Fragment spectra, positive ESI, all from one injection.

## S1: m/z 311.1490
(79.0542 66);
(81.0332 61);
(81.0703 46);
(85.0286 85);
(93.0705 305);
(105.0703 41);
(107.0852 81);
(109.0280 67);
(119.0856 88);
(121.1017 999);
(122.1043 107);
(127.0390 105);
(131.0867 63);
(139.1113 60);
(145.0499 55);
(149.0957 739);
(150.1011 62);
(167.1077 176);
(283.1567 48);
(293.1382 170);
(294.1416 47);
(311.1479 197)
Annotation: The ion is C16H23O6+. It comes off at 3.1 min.
Fragment ions: m/z 311.1479 precursor; m/z 293.1382 C16H21O5+ (H2O lost); m/z 167.1077 C10H15O2+; m/z 149.0957 C10H13O+; m/z 145.0499 C6H9O4+; m/z 139.1113 C9H15O+; m/z 127.0390 C6H7O3+; m/z 121.1017 C9H13+; m/z 119.0856 C9H11+; m/z 109.0280 C6H5O2+; m/z 107.0852 C8H11+; m/z 105.0703 C8H9+; m/z 93.0705 C7H9+; m/z 85.0286 C4H5O2+; m/z 81.0703 C6H9+; m/z 81.0332 C5H5O+; m/z 79.0542 C6H7+

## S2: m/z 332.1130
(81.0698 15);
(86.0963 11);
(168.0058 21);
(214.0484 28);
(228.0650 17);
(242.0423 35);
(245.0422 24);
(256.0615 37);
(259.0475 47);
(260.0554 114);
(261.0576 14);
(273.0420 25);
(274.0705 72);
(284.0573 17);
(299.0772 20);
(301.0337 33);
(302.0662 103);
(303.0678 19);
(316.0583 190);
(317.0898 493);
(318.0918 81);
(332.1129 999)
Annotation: C17H18NO6+; most likely C17H17NO6 as [M+H]+. No structure assigned. Class: Quinolines and derivatives. It comes off at 4.3 min.
Fragment ions: m/z 332.1129 precursor; m/z 317.0898 C16H15NO6+•; m/z 302.0662 C15H12NO6+ (C2H6 lost); m/z 274.0705 C14H12NO5+ (C3H6O lost); m/z 260.0554 C13H10NO5+ (C4H8O lost); m/z 256.0615 C14H10NO4+ (C3H8O2 lost)

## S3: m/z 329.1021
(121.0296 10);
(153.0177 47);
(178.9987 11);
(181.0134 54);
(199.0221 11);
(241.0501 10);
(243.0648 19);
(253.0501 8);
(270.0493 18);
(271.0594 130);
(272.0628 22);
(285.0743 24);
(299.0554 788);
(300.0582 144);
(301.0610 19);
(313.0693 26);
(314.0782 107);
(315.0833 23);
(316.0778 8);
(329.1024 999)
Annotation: C18H17O6+; most likely C18H16O6 as [M+H]+. No structure assigned. Class: Flavonoids. It comes off at 3.8 min.
Chance of each structure for C18H16O6 [M+H]+: COc1cc(OC)c2c(=O)cc(-c3ccc(O)cc3)oc2c1OC (in silico), p=0.20; 2-(4-hydroxyphenyl)-6,7,8-trimethoxychromen-4-one, COc1cc2c(=O)cc(-c3ccc(O)cc3)oc2c(OC)c1OC, p=0.03; other, p=0.77
Fragment ions: m/z 329.1024 precursor; m/z 314.0782 C17H14O6+•; m/z 299.0554 C16H11O6+ (C2H6 lost); m/z 271.0594 C15H11O5+ (C3H6O lost); m/z 181.0134 C8H5O5+; m/z 153.0177 C7H5O4+

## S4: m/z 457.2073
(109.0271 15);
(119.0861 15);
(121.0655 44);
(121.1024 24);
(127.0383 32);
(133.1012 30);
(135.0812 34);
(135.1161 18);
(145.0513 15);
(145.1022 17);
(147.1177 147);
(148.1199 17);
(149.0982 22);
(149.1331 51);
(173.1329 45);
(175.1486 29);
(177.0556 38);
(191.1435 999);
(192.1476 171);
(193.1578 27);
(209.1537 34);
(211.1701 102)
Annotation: The ion is C22H33O10+. It comes off at 3.3 min.
Fragment ions: m/z 211.1701 C13H23O2+; m/z 191.1435 C13H19O+; m/z 173.1329 C13H17+; m/z 149.1331 C11H17+; m/z 147.1177 C11H15+; m/z 121.0655 C8H9O+

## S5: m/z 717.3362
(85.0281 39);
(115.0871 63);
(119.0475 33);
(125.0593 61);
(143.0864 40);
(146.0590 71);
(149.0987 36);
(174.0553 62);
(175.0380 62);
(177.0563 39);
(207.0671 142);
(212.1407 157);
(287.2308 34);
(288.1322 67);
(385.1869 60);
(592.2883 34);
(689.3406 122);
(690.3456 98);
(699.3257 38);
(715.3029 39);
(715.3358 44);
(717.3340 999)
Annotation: Formula only (level 4): C34H46F2N8O5S, [M+H]+. It comes off at 3.7 min.
Fragment ions: m/z 717.3340 precursor; m/z 699.3257 C34H45F2N8O4S+ (H2O lost); m/z 689.3406 C33H47F2N8O4S+ (CO lost); m/z 212.1407 C7H19FN3O3+; m/z 149.0987 C7H17OS+; m/z 125.0593 C7H9O2+; m/z 115.0871 C5H11N2O+; m/z 85.0281 C4H5O2+

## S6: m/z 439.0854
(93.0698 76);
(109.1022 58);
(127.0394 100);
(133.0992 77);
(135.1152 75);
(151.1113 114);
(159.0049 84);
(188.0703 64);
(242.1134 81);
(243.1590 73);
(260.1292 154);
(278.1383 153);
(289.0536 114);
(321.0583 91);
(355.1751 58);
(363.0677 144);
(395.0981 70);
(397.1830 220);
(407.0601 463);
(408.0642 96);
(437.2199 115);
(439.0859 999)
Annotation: C17H20NaO12+; most likely C17H20O12 as [M+Na]+. No structure assigned. It comes off at 2.5 min.
Fragment ions: m/z 439.0859 precursor; m/z 407.0601 C16H16NaO11+ (CH4O lost); m/z 363.0677 C15H16NaO9+ (C2H4O3 lost); m/z 321.0583 C13H14NaO8+; m/z 289.0536 C9H14NaO9+; m/z 159.0049 C7H4NaO3+; m/z 151.1113 C10H15O+; m/z 127.0394 C6H7O3+; m/z 109.1022 C8H13+; m/z 93.0698 C7H9+

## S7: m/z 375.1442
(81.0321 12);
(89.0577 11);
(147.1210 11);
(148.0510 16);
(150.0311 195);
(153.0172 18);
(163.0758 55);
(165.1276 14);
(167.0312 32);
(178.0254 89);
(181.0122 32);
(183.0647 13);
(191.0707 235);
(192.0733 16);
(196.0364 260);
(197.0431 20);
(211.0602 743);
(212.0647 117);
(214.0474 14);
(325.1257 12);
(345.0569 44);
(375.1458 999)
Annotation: C20H23O7+; most likely C20H22O7 as [M+H]+. No structure assigned. It comes off at 4.2 min.
Fragment ions: m/z 375.1458 precursor; m/z 211.0602 C10H11O5+; m/z 196.0364 C9H8O5+•; m/z 191.0707 C11H11O3+; m/z 178.0254 C9H6O4+•; m/z 163.0758 C10H11O2+; m/z 150.0311 C8H6O3+•

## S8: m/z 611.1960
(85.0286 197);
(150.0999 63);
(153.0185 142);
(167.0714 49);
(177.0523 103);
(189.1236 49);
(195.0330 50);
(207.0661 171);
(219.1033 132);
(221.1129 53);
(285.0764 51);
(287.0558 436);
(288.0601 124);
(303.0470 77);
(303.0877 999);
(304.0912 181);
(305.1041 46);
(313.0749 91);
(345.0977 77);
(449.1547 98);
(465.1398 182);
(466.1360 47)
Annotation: Hesperidin, COc1ccc(C2CC(=O)c3c(O)cc(OC4OC(COC5OC(C)C(O)C(O)C5O)C(O)C(O)C4O)cc3O2)cc1O or a close isomer (C28H34O15, [M+H]+). Class: Flavonoids. It comes off at 2.2 min.
Chance of each structure for C28H34O15 [M+H]+: Hesperidin, COc1ccc(C2CC(=O)c3c(O)cc(OC4OC(COC5OC(C)C(O)C(O)C5O)C(O)C(O)C4O)cc3O2)cc1O, p=0.07; Neohesperidin, COc1ccc(C2CC(=O)c3c(O)cc(OC4OC(CO)C(O)C(O)C4OC4OC(C)C(O)C(O)C4O)cc3O2)cc1O, p=0.06; COc1cc(O)cc(C2CC(=O)c3c(O)cc(OC4OC(CO)C(O)C(O)C4OC4OC(C)C(O)C(O)C4O)cc3O2)c1, p=0.03; other, p=0.84
Fragment ions: m/z 465.1398 C22H25O11+; m/z 345.0977 C18H17O7+; m/z 303.0877 C16H15O6+; m/z 287.0558 C15H11O6+; m/z 285.0764 C16H13O5+; m/z 207.0661 C11H11O4+; m/z 167.0714 C9H11O3+; m/z 153.0185 C7H5O4+; m/z 85.0286 C4H5O2+

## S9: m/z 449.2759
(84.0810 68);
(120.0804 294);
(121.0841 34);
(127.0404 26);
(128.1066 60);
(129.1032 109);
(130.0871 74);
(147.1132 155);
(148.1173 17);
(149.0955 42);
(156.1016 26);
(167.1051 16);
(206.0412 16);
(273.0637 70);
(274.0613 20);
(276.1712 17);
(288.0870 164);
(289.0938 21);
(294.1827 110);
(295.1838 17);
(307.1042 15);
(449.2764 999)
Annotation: C23H37N4O5+; most likely C23H36N4O5 as [M+H]+. No structure assigned. Class: Polypeptides. It comes off at 2.5 min.
Chance of each structure for C23H36N4O5 [M+H]+: CCC(C)C(NC(C)=O)C(=O)NC(Cc1ccccc1)C(=O)NC(CCCCN)C(=O)O (in silico), p=0.12; CC(=O)NC(CC(C)C)C(=O)NC(Cc1ccccc1)C(=O)NC(CCCCN)C(=O)O (in silico), p=0.08; other, p=0.80
Fragment ions: m/z 449.2764 precursor; m/z 307.1042 C13H15N4O5+; m/z 294.1827 C17H26O4+•; m/z 276.1712 C15H22N3O2+; m/z 156.1016 C8H14NO2+; m/z 149.0955 C10H13O+; m/z 147.1132 C6H15N2O2+; m/z 130.0871 C6H12NO2+; m/z 129.1032 C6H13N2O+; m/z 128.1066 C7H14NO+; m/z 120.0804 C8H10N+; m/z 84.0810 C5H10N+

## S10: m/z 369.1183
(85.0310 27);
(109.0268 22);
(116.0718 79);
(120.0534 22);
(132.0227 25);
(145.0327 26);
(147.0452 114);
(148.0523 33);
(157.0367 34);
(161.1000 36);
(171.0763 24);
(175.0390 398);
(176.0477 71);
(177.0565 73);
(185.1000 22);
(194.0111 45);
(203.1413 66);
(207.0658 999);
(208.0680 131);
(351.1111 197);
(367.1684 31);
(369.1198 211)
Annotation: C17H21O9+; most likely C17H20O9 as [M+H]+. No structure assigned. It comes off at 3.0 min.
Fragment ions: m/z 369.1198 precursor; m/z 207.0658 C11H11O4+; m/z 175.0390 C10H7O3+; m/z 147.0452 C9H7O2+

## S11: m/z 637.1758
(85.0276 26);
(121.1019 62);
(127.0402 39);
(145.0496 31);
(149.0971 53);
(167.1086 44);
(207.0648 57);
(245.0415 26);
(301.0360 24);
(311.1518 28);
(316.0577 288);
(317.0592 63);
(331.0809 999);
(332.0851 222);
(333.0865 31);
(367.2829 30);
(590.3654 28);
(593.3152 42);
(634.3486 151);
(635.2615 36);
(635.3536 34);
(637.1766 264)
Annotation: C29H33O16+; most likely C29H32O16 as [M+H]+. No structure assigned. It comes off at 3.4 min.
Fragment ions: m/z 637.1766 precursor; m/z 331.0809 C17H15O7+; m/z 316.0577 C16H12O7+•; m/z 207.0648 C11H11O4+; m/z 149.0971 C10H13O+; m/z 121.1019 C9H13+

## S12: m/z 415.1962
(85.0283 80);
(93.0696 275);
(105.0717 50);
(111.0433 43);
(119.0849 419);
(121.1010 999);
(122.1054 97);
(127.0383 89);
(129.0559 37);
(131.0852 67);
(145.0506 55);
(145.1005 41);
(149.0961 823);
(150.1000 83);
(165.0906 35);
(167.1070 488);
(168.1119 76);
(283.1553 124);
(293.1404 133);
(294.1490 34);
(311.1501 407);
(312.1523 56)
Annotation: The ion is C20H31O9+. It comes off at 3.1 min.
Fragment ions: m/z 311.1501 C16H23O6+; m/z 283.1553 C15H23O5+; m/z 167.1070 C10H15O2+; m/z 149.0961 C10H13O+; m/z 145.1005 C11H13+; m/z 145.0506 C6H9O4+; m/z 131.0852 C10H11+; m/z 127.0383 C6H7O3+; m/z 121.1010 C9H13+; m/z 119.0849 C9H11+; m/z 111.0433 C6H7O2+; m/z 93.0696 C7H9+; m/z 85.0283 C4H5O2+

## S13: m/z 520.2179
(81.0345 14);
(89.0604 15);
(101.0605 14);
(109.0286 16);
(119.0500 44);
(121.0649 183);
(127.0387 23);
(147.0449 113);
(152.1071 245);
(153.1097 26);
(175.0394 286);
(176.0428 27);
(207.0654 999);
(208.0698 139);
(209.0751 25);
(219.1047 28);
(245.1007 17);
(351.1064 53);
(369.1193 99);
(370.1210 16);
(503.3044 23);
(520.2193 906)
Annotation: C26H34NO10+; most likely C26H33NO10 as [M+H]+. No structure assigned. It comes off at 2.2 min.
Chance of each structure for C26H33NO10 [M+H]+: CNCCc1ccc(OC2OC(COC(=O)C=Cc3cc(OC)c(O)c(OC)c3)C(O)C(O)C2O)cc1 (in silico), p=0.21; other, p=0.79
Fragment ions: m/z 520.2193 precursor; m/z 369.1193 C17H21O9+; m/z 351.1064 C17H19O8+; m/z 207.0654 C11H11O4+; m/z 175.0394 C10H7O3+; m/z 152.1071 C9H14NO+; m/z 147.0449 C9H7O2+; m/z 121.0649 C8H9O+; m/z 119.0500 C8H7O+

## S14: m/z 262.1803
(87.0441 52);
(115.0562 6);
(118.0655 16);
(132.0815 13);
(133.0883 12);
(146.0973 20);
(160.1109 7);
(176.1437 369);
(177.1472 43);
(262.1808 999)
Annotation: The ion is C16H24NO2+. It comes off at 2.8 min.
Fragment ions: m/z 262.1808 precursor; m/z 176.1437 C12H18N+ (C4H6O2 lost); m/z 146.0973 C10H12N+; m/z 118.0655 C8H8N+; m/z 87.0441 C4H7O2+

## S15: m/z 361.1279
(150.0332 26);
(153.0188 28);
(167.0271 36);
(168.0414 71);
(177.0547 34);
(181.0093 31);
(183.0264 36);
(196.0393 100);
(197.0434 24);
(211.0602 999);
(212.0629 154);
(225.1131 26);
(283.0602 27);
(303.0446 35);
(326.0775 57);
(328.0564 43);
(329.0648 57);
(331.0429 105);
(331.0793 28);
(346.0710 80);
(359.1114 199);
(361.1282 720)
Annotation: C19H21O7+; most likely C19H20O7 as [M+H]+. No structure assigned. It comes off at 4.3 min.
Fragment ions: m/z 361.1282 precursor; m/z 211.0602 C10H11O5+

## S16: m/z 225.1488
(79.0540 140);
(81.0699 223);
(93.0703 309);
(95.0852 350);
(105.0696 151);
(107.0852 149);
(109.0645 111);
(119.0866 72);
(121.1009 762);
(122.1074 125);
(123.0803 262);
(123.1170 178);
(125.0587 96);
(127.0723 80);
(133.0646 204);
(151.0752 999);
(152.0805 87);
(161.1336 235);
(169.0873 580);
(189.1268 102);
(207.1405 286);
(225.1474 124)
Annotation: The ion is C13H21O3+. It comes off at 2.6 min.
Fragment ions: m/z 225.1474 precursor; m/z 189.1268 C13H17O+ (2 H2O lost); m/z 161.1336 C12H17+ (CH2O2 + H2O lost); m/z 151.0752 C9H11O2+ (C4H10O lost); m/z 123.1170 C9H15+; m/z 123.0803 C8H11O+; m/z 121.1009 C9H13+; m/z 119.0866 C9H11+; m/z 109.0645 C7H9O+; m/z 107.0852 C8H11+; m/z 105.0696 C8H9+; m/z 95.0852 C7H11+; m/z 93.0703 C7H9+; m/z 81.0699 C6H9+; m/z 79.0540 C6H7+

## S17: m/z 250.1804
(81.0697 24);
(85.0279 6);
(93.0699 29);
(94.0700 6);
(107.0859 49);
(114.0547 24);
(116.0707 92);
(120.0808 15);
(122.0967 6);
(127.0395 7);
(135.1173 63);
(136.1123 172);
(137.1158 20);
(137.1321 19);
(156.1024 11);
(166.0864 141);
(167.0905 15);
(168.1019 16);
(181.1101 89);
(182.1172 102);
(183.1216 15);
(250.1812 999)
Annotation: C15H24NO2+; most likely C15H23NO2 as [M+H]+. No structure assigned. Class: Carboxylic acids and derivatives. It comes off at 2.5 min.
Fragment ions: m/z 250.1812 precursor; m/z 182.1172 C10H16NO2+ (C5H8 lost); m/z 181.1101 C10H15NO2+•; m/z 168.1019 C9H14NO2+ (C6H10 lost); m/z 166.0864 C9H12NO2+ (C6H12 lost); m/z 156.1024 C8H14NO2+ (C7H10 lost); m/z 137.1321 C10H17+; m/z 136.1123 C9H14N+; m/z 135.1173 C10H15+; m/z 120.0808 C8H10N+; m/z 116.0707 C5H10NO2+; m/z 114.0547 C5H8NO2+; m/z 107.0859 C8H11+; m/z 93.0699 C7H9+; m/z 81.0697 C6H9+

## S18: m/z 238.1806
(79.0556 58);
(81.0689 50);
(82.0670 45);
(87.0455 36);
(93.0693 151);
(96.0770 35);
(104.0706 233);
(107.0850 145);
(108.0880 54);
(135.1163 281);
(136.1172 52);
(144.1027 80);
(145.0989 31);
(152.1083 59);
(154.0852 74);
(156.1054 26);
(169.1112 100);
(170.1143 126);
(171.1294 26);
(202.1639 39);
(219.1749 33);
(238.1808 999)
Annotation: The ion is C14H24NO2+. It comes off at 2.6 min.
Fragment ions: m/z 238.1808 precursor; m/z 144.1027 C7H14NO2+ (C7H10 lost); m/z 135.1163 C10H15+; m/z 107.0850 C8H11+; m/z 104.0706 C4H10NO2+; m/z 93.0693 C7H9+

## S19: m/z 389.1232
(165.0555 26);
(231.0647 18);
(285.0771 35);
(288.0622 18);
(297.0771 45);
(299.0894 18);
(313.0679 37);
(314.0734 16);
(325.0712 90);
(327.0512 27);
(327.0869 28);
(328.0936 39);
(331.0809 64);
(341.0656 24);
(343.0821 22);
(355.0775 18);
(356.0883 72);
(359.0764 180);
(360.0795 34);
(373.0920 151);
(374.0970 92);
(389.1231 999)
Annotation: Artemetin, COc1ccc(-c2oc3cc(OC)c(OC)c(O)c3c(=O)c2OC)cc1OC or a close isomer (C20H20O8, [M+H]+). Class: Flavonoids. It comes off at 4.2 min.
Chance of each structure for C20H20O8 [M+H]+: Artemetin, COc1ccc(-c2oc3cc(OC)c(OC)c(O)c3c(=O)c2OC)cc1OC, p=0.12; other, p=0.88
Fragment ions: m/z 389.1231 precursor; m/z 373.0920 C19H17O8+ (CH4 lost); m/z 359.0764 C18H15O8+ (C2H6 lost); m/z 356.0883 C19H16O7+•; m/z 343.0821 C18H15O7+ (C2H6O lost); m/z 341.0656 C18H13O7+ (C2H8O lost); m/z 331.0809 C17H15O7+ (C3H6O lost); m/z 328.0936 C18H16O6+•; m/z 327.0869 C18H15O6+ (C2H6O2 lost); m/z 327.0512 C17H11O7+ (C3H10O lost); m/z 325.0712 C18H13O6+ (C2H8O2 lost); m/z 297.0771 C17H13O5+ (C3H8O3 lost); m/z 288.0622 C15H12O6+•; m/z 285.0771 C16H13O5+; m/z 231.0647 C13H11O4+; m/z 165.0555 C9H9O3+

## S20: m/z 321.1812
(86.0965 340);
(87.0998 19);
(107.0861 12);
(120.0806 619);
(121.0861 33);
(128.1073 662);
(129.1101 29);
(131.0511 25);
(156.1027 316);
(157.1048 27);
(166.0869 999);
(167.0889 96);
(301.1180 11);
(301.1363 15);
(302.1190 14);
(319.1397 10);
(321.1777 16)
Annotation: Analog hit: Valylphenylalanine | CC(C)C(N)C(=O)NC(Cc1ccccc1)C(=O)O | [M+H]+ | delta +56.0262 | +C3H4O. Formula C17H24N2O4, [M+H]+. The scaffold is a hypothesis. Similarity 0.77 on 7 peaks. It comes off at 3.4 min.
Fragment ions: m/z 321.1777 precursor; m/z 166.0869 C9H12NO2+; m/z 128.1073 C7H14NO+; m/z 120.0806 C8H10N+

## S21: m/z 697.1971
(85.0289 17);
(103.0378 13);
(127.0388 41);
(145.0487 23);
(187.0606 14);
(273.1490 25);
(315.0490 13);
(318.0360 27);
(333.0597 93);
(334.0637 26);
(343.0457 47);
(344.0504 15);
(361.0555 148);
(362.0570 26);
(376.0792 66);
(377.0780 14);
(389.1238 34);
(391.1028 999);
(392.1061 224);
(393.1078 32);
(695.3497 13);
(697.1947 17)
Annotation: C31H37O18+; most likely C31H36O18 as [M+H]+. No structure assigned. It comes off at 3.7 min.
Chance of each structure for C31H36O18 [M+H]+: COc1cc(-c2oc3c(OC)c(O)c(OC)c(OC)c3c(=O)c2OC2OC(COC(=O)CC(C)(O)CC(=O)O)C(O)C(O)C2O)ccc1O, p=0.26; other, p=0.74
Fragment ions: m/z 697.1947 precursor; m/z 391.1028 C19H19O9+; m/z 361.0555 C17H13O9+; m/z 343.0457 C17H11O8+; m/z 333.0597 C16H13O8+; m/z 127.0388 C6H7O3+

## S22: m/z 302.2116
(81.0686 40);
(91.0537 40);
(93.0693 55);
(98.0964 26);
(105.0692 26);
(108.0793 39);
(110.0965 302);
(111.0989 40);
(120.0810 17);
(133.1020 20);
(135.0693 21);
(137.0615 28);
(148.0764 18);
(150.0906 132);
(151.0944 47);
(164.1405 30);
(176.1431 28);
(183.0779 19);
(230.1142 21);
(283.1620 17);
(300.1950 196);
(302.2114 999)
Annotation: The ion is C19H28NO2+. It comes off at 3.1 min.
Fragment ions: m/z 302.2114 precursor; m/z 176.1431 C12H18N+; m/z 150.0906 C9H12NO+; m/z 148.0764 C9H10NO+; m/z 133.1020 C10H13+; m/z 120.0810 C8H10N+; m/z 110.0965 C7H12N+; m/z 105.0692 C8H9+; m/z 98.0964 C6H12N+; m/z 93.0693 C7H9+; m/z 91.0537 C7H7+

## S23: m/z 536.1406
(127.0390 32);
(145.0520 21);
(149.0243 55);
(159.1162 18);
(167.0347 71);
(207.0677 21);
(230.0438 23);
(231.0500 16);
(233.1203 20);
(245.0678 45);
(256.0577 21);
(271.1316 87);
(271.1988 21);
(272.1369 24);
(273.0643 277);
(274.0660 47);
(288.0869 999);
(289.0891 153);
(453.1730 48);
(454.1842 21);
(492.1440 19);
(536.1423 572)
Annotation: C24H26NO13+; most likely C24H25NO13 as [M+H]+. No structure assigned. It comes off at 3.6 min.
Fragment ions: m/z 536.1423 precursor; m/z 288.0869 C15H14NO5+; m/z 273.0643 C14H11NO5+•; m/z 167.0347 C8H7O4+; m/z 149.0243 C8H5O3+

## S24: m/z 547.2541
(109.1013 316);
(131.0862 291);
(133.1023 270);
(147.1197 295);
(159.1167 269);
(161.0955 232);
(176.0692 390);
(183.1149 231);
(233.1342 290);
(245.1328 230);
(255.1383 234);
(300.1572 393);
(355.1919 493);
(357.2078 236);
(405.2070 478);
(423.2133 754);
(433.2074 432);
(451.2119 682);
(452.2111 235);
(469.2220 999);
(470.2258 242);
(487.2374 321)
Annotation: The ion is C29H39O10+. It comes off at 3.7 min.
Fragment ions: m/z 469.2220 C27H33O7+ (C2H6O3 lost); m/z 451.2119 C27H31O6+ (C2H8O4 lost); m/z 433.2074 C20H33O10+; m/z 405.2070 C26H29O4+; m/z 357.2078 C22H29O4+; m/z 355.1919 C22H27O4+; m/z 300.1572 C15H24O6+•; m/z 255.1383 C17H19O2+; m/z 245.1328 C19H17+; m/z 161.0955 C11H13O+; m/z 159.1167 C12H15+; m/z 131.0862 C10H11+; m/z 109.1013 C8H13+

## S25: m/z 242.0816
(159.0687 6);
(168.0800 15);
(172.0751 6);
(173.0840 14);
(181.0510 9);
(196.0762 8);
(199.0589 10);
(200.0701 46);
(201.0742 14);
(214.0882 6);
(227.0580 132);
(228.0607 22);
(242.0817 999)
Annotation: C14H12NO3+; most likely C14H11NO3 as [M+H]+. No structure assigned. Class: Quinolines and derivatives. It comes off at 4.2 min.
Chance of each structure for C14H11NO3 [M+H]+: 1,3-dihydroxy-N-methylacridone, Cn1c2ccccc2c(=O)c2c(O)cc(O)cc21, p=0.49; 3,8-dihydroxy-5-methylphenanthridin-6-one, Cn1c(=O)c2cc(O)ccc2c2ccc(O)cc21, p=0.06; 1,3-dihydroxy-8-methyl-10H-acridin-9-one, Cc1cccc2[nH]c3cc(O)cc(O)c3c(=O)c12, p=0.05; other, p=0.40
Fragment ions: m/z 242.0817 precursor; m/z 227.0580 C13H9NO3+•; m/z 200.0701 C12H10NO2+ (C2H2O lost); m/z 196.0762 C13H10NO+ (CH2O2 lost); m/z 173.0840 C11H11NO+•; m/z 172.0751 C11H10NO+ (C3H2O2 lost); m/z 168.0800 C12H10N+ (C2H2O3 lost)

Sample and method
Organism: Citrus sinensis
Mass spectrometer: maXis 4G
Preparation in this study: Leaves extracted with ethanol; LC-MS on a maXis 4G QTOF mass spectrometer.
Extract: ethanol
Method: maXis 4G LC-MS
Material: leaf
Data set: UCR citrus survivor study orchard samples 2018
